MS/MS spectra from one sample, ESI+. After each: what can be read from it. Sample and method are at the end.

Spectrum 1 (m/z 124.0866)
- Minor (0-10%): 78.045 79.054 106.067 107.072 108.094
- Intermediate (10-30%): 66.034 [C4H4N+ (loss of C2H6N2)] 107.062
- Dominant (30-100%): 42.034 [C2H4N+ (loss of C4H6N2)] 83.060 [C4H7N2+ (loss of C2H3N)] 124.087 [precursor]
-> The ion is C6H10N3+.

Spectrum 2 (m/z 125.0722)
- Minor (0-10%): 43.019 [C2H3O+ (loss of C4H6N2)] 43.036 56.050 [C3H6N+ (loss of C3H3NO)] 57.071 [C4H9+ (loss of C2N2O)] 66.034 [C4H4N+ (loss of C2H5NO)] 68.049 [C4H6N+ (loss of C2H3NO)] 69.046 77.040 82.052 83.060 85.028 108.063 110.054 110.085
- Intermediate (10-30%): 125.070 [precursor]
- Dominant (30-100%): 42.034 [C2H4N+ (loss of C4H5NO)] 84.044 [C4H6NO+ (loss of C2H3N)]
-> The ion is C6H9N2O+.

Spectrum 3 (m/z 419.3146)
- Minor (0-10%): 43.055 [C3H7+] 45.033 45.044 72.088 109.063 111.079 121.025 136.087 167.032 212.093 216.144 287.150 362.233 403.106
- Dominant (30-100%): 57.070 [C4H9+] 71.085 [C5H11+] 85.101 [C6H13+] 149.023 [C8H5O3+]
-> [M+H]+ of Bis(3,5,5-trimethylhexyl) phthalate (C26H42O4); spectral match. CC(C)(C)CC(C)CCOC(=O)c1ccccc1C(=O)OCCC(C)CC(C)(C)C Stereochemistry is not determined.

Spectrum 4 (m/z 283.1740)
- Minor (0-10%): 43.018 48.986 61.040 71.087 83.048 [C5H7O+] 83.084 85.061 87.044 [C4H7O2+ (loss of C8H20O5)] 113.058 123.117 [C9H15+ (loss of C3H12O7)] 133.085 [C6H13O3+ (*CCOCCOCCO)] 139.111 237.012 265.194 283.171
- Intermediate (10-30%): 177.087
- Dominant (30-100%): 45.034 [C2H5O+] 89.059 [C4H9O2+ (*CCOCCO)]
-> C12H26O7, seen as [M+H]+; assigned to Hexaethylene glycol, OCCOCCOCCOCCOCCOCCO. Likely class: Organooxygen compounds.
Ranked candidates for C12H26O7 [M+H]+: Hexaethylene glycol, OCCOCCOCCOCCOCCOCCO, p=0.94; something else, p=0.06

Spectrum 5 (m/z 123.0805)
- Minor (0-10%): 42.033 53.039 [C4H5+ (loss of C4H6O)] 67.054 [C5H7+ (loss of C3H4O)] 91.054 [C7H7+ (loss of CH4O)] 93.071 [C7H9+ (loss of CH2O)] 95.059 96.044 96.055 105.071 [C8H9+ (loss of H2O)] 106.064
- Intermediate (10-30%): 41.040 43.017 [C2H3O+ (loss of C6H8)] 66.034 69.034 [C4H5O+ (loss of C4H6)] 77.039 [C6H5+ (loss of C2H6O)] 81.069 [C6H9+ (loss of C2H2O)]
- Dominant (30-100%): 55.055 [C4H7+ (loss of C4H4O)] 123.079 [precursor]
-> The ion is C8H11O+.

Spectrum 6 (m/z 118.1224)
- Minor (0-10%): 46.065 [C2H8N+ (loss of C4H8O)] 74.060 90.091
- Intermediate (10-30%): 58.066 [C3H8N+ (loss of C3H8O)] 74.095 [C4H12N+ (loss of C2H4O)] 118.123 [precursor]
- Dominant (30-100%): 44.050 [C2H6N+ (loss of C4H10O)] 45.035 59.073 72.081 [C4H10N+ (loss of C2H6O)] 100.112 [C6H14N+ (loss of H2O)]
-> Level 2: N,N-Diethylethanolamine | C6H15NO | [M+H]+ | OCCN(CC)CC. Compound class: Organic nitrogen compounds / Organonitrogen compounds.

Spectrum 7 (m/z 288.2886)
- Minor (0-10%): 43.054 [C3H7+] 56.050 70.031 83.085 [C6H11+] 85.101 [C6H13+] 88.107 89.059 116.069 164.074 253.108 254.017
- Intermediate (10-30%): 57.069 [C4H9+] 71.086 [C5H11+] 102.055 106.086
- Dominant (30-100%): 88.076 288.289 [precursor]
-> The ion is C17H38NO2+.

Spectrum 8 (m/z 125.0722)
- Minor (0-10%): 43.017 68.013 [C3H2NO+ (loss of C3H7N)] 77.038 79.056 80.049 82.052 95.059 97.065 107.068
- Intermediate (10-30%): 55.055 [C4H7+ (loss of C2H2N2O)] 125.072 [precursor]
- Dominant (30-100%): 42.034 [C2H4N+ (loss of C4H5NO)] 84.044 [C4H6NO+ (loss of C2H3N)]
-> The ion is C6H9N2O+.

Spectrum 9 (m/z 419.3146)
- Minor (0-10%): 69.034 72.089 85.064 91.053 114.066 115.075 133.083 147.112 150.024 201.112 384.200
- Intermediate (10-30%): 43.055 [C3H7+] 45.046 59.060
- Dominant (30-100%): 57.071 [C4H9+] 71.085 [C5H11+] 85.100 [C6H13+] 149.022 [C8H5O3+]
-> C26H42O4, seen as [M+H]+. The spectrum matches Bis(3,5,5-trimethylhexyl) phthalate, CC(CCOC(=O)c1ccccc1C(=O)OCCC(C)CC(C)(C)C)CC(C)(C)C (MSI level 2). Stereochemistry is not determined.

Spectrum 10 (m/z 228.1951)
- Minor (0-10%): 57.071 69.907 149.130 165.051 212.062
- Intermediate (10-30%): 43.019 43.054 [C3H7+ (loss of C10H19NO2)] 55.054 [C4H7+ (loss of C9H19NO2)] 57.033 [C3H5O+ (loss of C10H21NO)] 93.069 [C7H9+ (loss of C6H17NO2)] 97.099 123.116 [C9H15+ (loss of C4H11NO2)] 133.099
- Dominant (30-100%): 67.053 [C5H7+ (loss of C8H19NO2)] 81.070 [C6H9+ (loss of C7H17NO2)] 83.086 [C6H11+ (loss of C7H15NO2)] 95.085 [C7H11+ (loss of C6H15NO2)] 109.101 [C8H13+ (loss of C5H13NO2)]
-> The ion is C13H26NO2+.

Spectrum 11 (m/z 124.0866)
- Minor (0-10%): 54.042 55.056 56.058 66.034 [C4H4N+ (loss of C2H6N2)] 68.051 81.058 108.045
- Intermediate (10-30%): 83.060 [C4H7N2+ (loss of C2H3N)] 107.060 [C6H7N2+ (loss of NH3)]
- Dominant (30-100%): 42.034 [C2H4N+ (loss of C4H6N2)] 124.086 [precursor]
-> The ion is C6H10N3+.

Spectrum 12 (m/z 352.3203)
- Intermediate (10-30%): 43.056 57.071 [C4H9+] 67.054 [C5H7+] 97.010 97.064 [C6H9O+] 137.131 [C10H17+] 149.131 [C11H17+] 151.107 158.156 161.130 193.154
- Dominant (30-100%): 81.070 [C6H9+] 95.086 [C7H11+] 109.101 [C8H13+] 135.116 [C10H15+] 141.125 147.116 [C11H15+] 335.292 [C22H39O2+ (loss of NH3)]
-> The ion is C22H42NO2+.

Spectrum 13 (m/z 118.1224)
- Minor (0-10%): 42.035 57.070 74.059 88.075 102.055
- Intermediate (10-30%): 46.066 [C2H8N+ (loss of C4H8O)]
- Dominant (30-100%): 44.050 [C2H6N+ (loss of C4H10O)] 45.034 [C2H5O+ (loss of C4H11N)] 58.065 [C3H8N+ (loss of C3H8O)] 59.074 72.081 [C4H10N+ (loss of C2H6O)] 74.097 [C4H12N+ (loss of C2H4O)] 100.112 [C6H14N+ (loss of H2O)] 118.124 [precursor]
-> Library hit: N,N-Diethylethanolamine; C6H15NO; [M+H]+; C(O)CN(CC)CC. Belongs to Organic nitrogen compounds > Organonitrogen compounds.

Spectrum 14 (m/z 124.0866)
- Minor (0-10%): 54.035 [C3H4N+ (loss of C3H6N2)] 55.053 69.069 [C5H9+ (loss of CHN3)] 79.018 79.054 81.056 84.052 91.054 94.065
- Intermediate (10-30%): 66.034 [C4H4N+ (loss of C2H6N2)] 107.060 [C6H7N2+ (loss of NH3)]
- Dominant (30-100%): 42.034 [C2H4N+ (loss of C4H6N2)] 83.060 [C4H7N2+ (loss of C2H3N)] 124.087 [precursor]
-> The ion is C6H10N3+.

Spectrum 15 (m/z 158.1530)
- Minor (0-10%): 43.017 [C2H3O+ (loss of C7H17N)] 62.928 102.128 112.113 158.155 [precursor]
- Intermediate (10-30%): 41.039 [C3H5+ (loss of C6H15NO)] 42.033 [C2H4N+ (loss of C7H16O)]
- Dominant (30-100%): 46.029 [CH4NO+ (loss of C8H16)] 57.070 [C4H9+ (loss of C5H11NO)] 102.090
-> C9H20NO+; most likely C9H19NO as [M+H]+. No structure assigned. Likely class: Carboxylic acids and derivatives.

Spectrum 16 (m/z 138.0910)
- Minor (0-10%): 41.038 [C3H5+ (loss of C5H7NO)] 42.034 [C2H4N+ (loss of C6H8O)] 55.054 [C4H7+ (loss of C4H5NO)] 67.053 69.034 [C4H5O+ (loss of C4H7N)] 77.040 91.053 [C7H7+ (loss of CH5NO)] 92.047 93.055 94.065 [C6H8N+ (loss of C2H4O)] 120.081 [C8H10N+ (loss of H2O)] 122.059 [C7H8NO+ (loss of CH4)]
- Intermediate (10-30%): 79.055 [C6H7+ (loss of C2H5NO)] 95.073 96.081 [C6H10N+ (loss of C2H2O)] 110.095 [C7H12N+ (loss of CO)]
- Dominant (30-100%): 121.088 [C8H11N+•] 138.091 [precursor]
-> The ion is C8H12NO+.
Ranked candidates: 2,4,5-trimethyl-1-oxidopyridin-1-ium, Cc1cc(C)[n+]([O-])cc1C as [M+H]+, p=0.05; 1-hydroxy-2,3,4-trimethylpyridin-1-ium, Cc1cc[n+](O)c(C)c1C as [M]+, p=0.05; 2,4,6-Trimethylpyridine 1-oxide, Cc1cc(C)[n+]([O-])c(C)c1 as [M+H]+, p=0.04; something else, p=0.86

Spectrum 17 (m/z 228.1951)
- Minor (0-10%): 71.085 [C5H11+ (loss of C8H15NO2)] 85.063 105.068 109.051 128.105 148.117 151.109
- Intermediate (10-30%): 55.054 [C4H7+ (loss of C9H19NO2)] 69.070 [C5H9+ (loss of C8H17NO2)] 83.084 [C6H11+ (loss of C7H15NO2)] 91.053 [C7H7+ (loss of C6H19NO2)] 93.070 [C7H9+ (loss of C6H17NO2)] 109.101 [C8H13+ (loss of C5H13NO2)] 141.088 175.146
- Dominant (30-100%): 67.054 [C5H7+ (loss of C8H19NO2)] 81.070 [C6H9+ (loss of C7H17NO2)] 95.086 [C7H11+ (loss of C6H15NO2)]
-> The ion is C13H26NO2+.

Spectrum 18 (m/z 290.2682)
- Minor (0-10%): 42.033 [C2H4N+] 43.018 [C2H3O+] 44.050 [C2H6N+] 55.055 [C4H7+] 57.070 [C4H9+] 58.067 74.060 [C3H8NO+] 88.077 98.101 122.080 [C4H12NO3+ (loss of C12H24)] 123.077 169.083 248.150 272.257 [C16H34NO2+ (loss of H2O)]
- Intermediate (10-30%): 71.085 [C5H11+] 85.100 [C6H13+]
- Dominant (30-100%): 242.246 [C15H32NO+ (loss of CH4O2)] 290.268 [precursor]
-> The ion is C16H36NO3+.
Ranked candidates: N,N-bis(2-hydroxyethyl)dodecan-1-amine oxide, CCCCCCCCCCCC[N+]([O-])(CCO)CCO as [M+H]+, p=0.30; CCCCCCCCCCCC[N+](CO)(CO)CCO as [M]+ (in silico), p=0.05; something else, p=0.65

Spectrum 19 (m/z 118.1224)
- Minor (0-10%): 46.065 [C2H8N+ (loss of C4H8O)] 56.048 57.070 70.065 [C4H8N+ (loss of C2H8O)] 90.092
- Intermediate (10-30%): 74.097 [C4H12N+ (loss of C2H4O)] 118.122 [precursor]
- Dominant (30-100%): 44.050 [C2H6N+ (loss of C4H10O)] 45.034 [C2H5O+ (loss of C4H11N)] 58.066 [C3H8N+ (loss of C3H8O)] 59.073 72.081 [C4H10N+ (loss of C2H6O)] 100.112 [C6H14N+ (loss of H2O)]
-> Level 2: N,N-Diethylethanolamine | C6H15NO | [M+H]+ | CCN(CC)CCO Regioisomers cannot be ruled out by MS2. Class: Organic nitrogen compounds > Organonitrogen compounds.

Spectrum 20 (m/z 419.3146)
- Minor (0-10%): 41.038 43.019 45.044 58.066 75.101 83.084 127.148 [C9H19+] 153.127 155.070 177.085 253.140 359.041 385.302
- Intermediate (10-30%): 43.055 [C3H7+]
- Dominant (30-100%): 57.070 [C4H9+] 71.086 [C5H11+] 85.102 [C6H13+] 149.023 [C8H5O3+]
-> [M+H]+ of Bis(3,5,5-trimethylhexyl) phthalate (C26H42O4); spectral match. CC(CCOC(=O)c1ccccc1C(=O)OCCC(C)CC(C)(C)C)CC(C)(C)C Isomers are not excluded.

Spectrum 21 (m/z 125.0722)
- Minor (0-10%): 43.018 [C2H3O+ (loss of C4H6N2)] 44.013 [CH2NO+ (loss of C5H7N)] 67.055 70.040 85.027 107.067 108.042 108.053 110.081
- Intermediate (10-30%): 125.068
- Dominant (30-100%): 42.035 [C2H4N+ (loss of C4H5NO)] 84.045 [C4H6NO+ (loss of C2H3N)]
-> The ion is C6H9N2O+.

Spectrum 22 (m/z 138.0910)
- Minor (0-10%): 41.039 [C3H5+ (loss of C5H7NO)] 43.018 [C2H3O+ (loss of C6H9N)] 43.029 77.040 80.061 84.043 93.069 96.080 108.070 110.095 120.080 [C8H10N+ (loss of H2O)] 136.070
- Intermediate (10-30%): 95.073
- Dominant (30-100%): 121.088 [C8H11N+•] 138.091 [precursor]
-> C8H12NO+; most likely C8H11NO as [M+H]+. No structure assigned.
Ranked candidates: 2,4,6-Trimethylpyridine 1-oxide, Cc1cc(C)[n+]([O-])c(C)c1 as [M+H]+, p=0.25; 1-hydroxy-2,4,5-trimethylpyridin-1-ium, Cc1cc(C)[n+](O)cc1C as [M]+, p=0.13; 1-hydroxy-2,3,6-trimethylpyridin-1-ium, Cc1ccc(C)[n+](O)c1C as [M]+, p=0.09; 1-hydroxy-2,3,4-trimethylpyridin-1-ium, Cc1cc[n+](O)c(C)c1C as [M]+, p=0.07; 2,3,5-trimethyl-1-oxidopyridin-1-ium, Cc1cc(C)c(C)[n+]([O-])c1 as [M+H]+, p=0.04; something else, p=0.42

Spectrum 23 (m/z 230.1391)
- Minor (0-10%): 44.050 [C2H6N+ (loss of C10H10N4)] 57.071 [C4H9+ (loss of C8H7N5)] 62.061 80.048 [C5H6N+ (loss of C7H10N4)] 83.062 97.077 [C5H9N2+ (loss of C7H7N3)] 137.134 148.087 [C8H10N3+ (loss of C4H6N2)] 189.112 212.196 212.236 213.111
- Intermediate (10-30%): 42.034 [C2H4N+ (loss of C10H12N4)] 82.065 [C5H8N+ (loss of C7H8N4)] 107.060 [C6H7N2+ (loss of C6H9N3)] 124.087 [C6H10N3+ (loss of C6H6N2)] 149.080
- Dominant (30-100%): 230.138 [precursor]
-> The ion is C12H16N5+. Likely class: Diazines.

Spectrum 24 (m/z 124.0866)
- Minor (0-10%): 44.020 66.032 66.040 67.054 [C5H7+ (loss of CH3N3)] 80.050 91.038 95.061 [C5H7N2+ (loss of CH3N)] 96.023 106.028 106.064 107.059 [C6H7N2+ (loss of NH3)] 107.083
- Dominant (30-100%): 42.034 [C2H4N+ (loss of C4H6N2)] 83.061 [C4H7N2+ (loss of C2H3N)] 124.086 [precursor]
-> The ion is C6H10N3+.

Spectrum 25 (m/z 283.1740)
- Minor (0-10%): 55.054 57.033 [C3H5O+] 69.035 71.999 73.040 81.071 85.065 100.072 111.078 123.116 [C9H15+ (loss of C3H12O7)] 127.111 [C8H15O+ (loss of C4H12O6)] 256.156
- Intermediate (10-30%): 133.087 [C6H13O3+ (*CCOCCOCCO)] 177.087
- Dominant (30-100%): 45.034 [C2H5O+] 89.059 [C4H9O2+ (*CCOCCO)]
-> C12H26O7, seen as [M+H]+; assigned to Hexaethylene glycol, OCCOCCOCCOCCOCCOCCO. Likely class: Organooxygen compounds.
Ranked candidates for C12H26O7 [M+H]+: Hexaethylene glycol, OCCOCCOCCOCCOCCOCCO, p=0.94; something else, p=0.06

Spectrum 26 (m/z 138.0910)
- Minor (0-10%): 41.039 [C3H5+ (loss of C5H7NO)] 68.058 77.039 79.054 80.049 [C5H6N+ (loss of C3H6O)] 82.063 93.070 [C7H9+ (loss of CH3NO)] 94.065 [C6H8N+ (loss of C2H4O)] 96.082 [C6H10N+ (loss of C2H2O)] 106.063 120.079 123.065
- Intermediate (10-30%): 43.018 [C2H3O+ (loss of C6H9N)] 95.074 108.080 [C7H10N+ (loss of CH2O)] 110.096 [C7H12N+ (loss of CO)]
- Dominant (30-100%): 121.088 [C8H11N+•] 138.091 [precursor]
-> C8H12NO+; most likely C8H11NO as [M+H]+. No structure assigned.
Ranked candidates: 2,4,6-Trimethylpyridine 1-oxide, Cc1cc(C)[n+]([O-])c(C)c1 as [M+H]+, p=0.25; 1-hydroxy-2,4,5-trimethylpyridin-1-ium, Cc1cc(C)[n+](O)cc1C as [M]+, p=0.13; 1-hydroxy-2,3,6-trimethylpyridin-1-ium, Cc1ccc(C)[n+](O)c1C as [M]+, p=0.09; 1-hydroxy-2,3,4-trimethylpyridin-1-ium, Cc1cc[n+](O)c(C)c1C as [M]+, p=0.07; 2,3,5-trimethyl-1-oxidopyridin-1-ium, Cc1cc(C)c(C)[n+]([O-])c1 as [M+H]+, p=0.04; something else, p=0.42

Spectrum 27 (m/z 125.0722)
- Minor (0-10%): 43.038 43.058 55.053 66.033 [C4H4N+ (loss of C2H5NO)] 77.037 83.059 125.070 [precursor]
- Intermediate (10-30%): 41.039 [C3H5+ (loss of C3H4N2O)] 69.045 [C3H5N2+ (loss of C3H4O)] 107.060 [C6H7N2+ (loss of H2O)]
- Dominant (30-100%): 42.034 [C2H4N+ (loss of C4H5NO)] 84.044 [C4H6NO+ (loss of C2H3N)]
-> The ion is C6H9N2O+.

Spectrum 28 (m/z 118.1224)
- Minor (0-10%): 42.035
- Intermediate (10-30%): 46.065 [C2H8N+ (loss of C4H8O)] 58.065 [C3H8N+ (loss of C3H8O)] 74.096 [C4H12N+ (loss of C2H4O)] 118.122 [precursor]
- Dominant (30-100%): 44.050 [C2H6N+ (loss of C4H10O)] 45.034 [C2H5O+ (loss of C4H11N)] 59.074 72.081 [C4H10N+ (loss of C2H6O)] 100.112 [C6H14N+ (loss of H2O)]
-> Neutral formula C6H15NO ([M+H]+); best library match N,N-Diethylethanolamine, SMILES CCN(CC)CCO. (Organic nitrogen compounds > Organonitrogen compounds).

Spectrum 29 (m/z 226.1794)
- Intermediate (10-30%): 98.097 108.085 109.100 [C8H13+ (loss of C5H11NO2)] 114.093 117.069 147.119
- Dominant (30-100%): 43.054 55.055 [C4H7+ (loss of C9H17NO2)] 57.070 [C4H9+ (loss of C9H15NO2)] 69.070 [C5H9+ (loss of C8H15NO2)] 79.053 [C6H7+ (loss of C7H17NO2)] 81.070 [C6H9+ (loss of C7H15NO2)] 83.087 93.069 [C7H9+ (loss of C6H15NO2)] 95.086 [C7H11+ (loss of C6H13NO2)] 107.087 121.101 [C9H13+ (loss of C4H11NO2)] 181.155
-> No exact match. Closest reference: FA 13:1;O2 ([M+H-H2O]+ 227.1642), shifted by -0.9840 (+HN -O). That gives C13H24NO2+. The link is tentative.

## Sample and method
Species: Homo sapiens
MS platform: 6545 Q-TOF LC/MS
Study: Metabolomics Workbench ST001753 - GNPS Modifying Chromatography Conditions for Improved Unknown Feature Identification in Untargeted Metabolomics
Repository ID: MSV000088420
